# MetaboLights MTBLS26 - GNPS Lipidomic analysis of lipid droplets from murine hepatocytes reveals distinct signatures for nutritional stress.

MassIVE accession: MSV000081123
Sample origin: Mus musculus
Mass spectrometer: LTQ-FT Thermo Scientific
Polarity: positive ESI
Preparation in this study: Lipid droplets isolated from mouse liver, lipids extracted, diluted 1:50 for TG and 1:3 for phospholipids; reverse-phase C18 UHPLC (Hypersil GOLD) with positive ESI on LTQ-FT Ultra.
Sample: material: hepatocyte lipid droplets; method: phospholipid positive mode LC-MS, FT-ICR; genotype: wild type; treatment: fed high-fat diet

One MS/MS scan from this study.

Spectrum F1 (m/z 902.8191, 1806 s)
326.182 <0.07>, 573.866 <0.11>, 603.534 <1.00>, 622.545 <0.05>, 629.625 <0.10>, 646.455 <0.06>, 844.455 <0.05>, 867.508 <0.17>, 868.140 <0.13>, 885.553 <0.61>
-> Best ion formula, uncertain: C57H108NO6+.
Peaks: m/z 629.625 C43H81O2+ | m/z 622.545 C38H72NO5+ | m/z 603.534 C39H71O4+
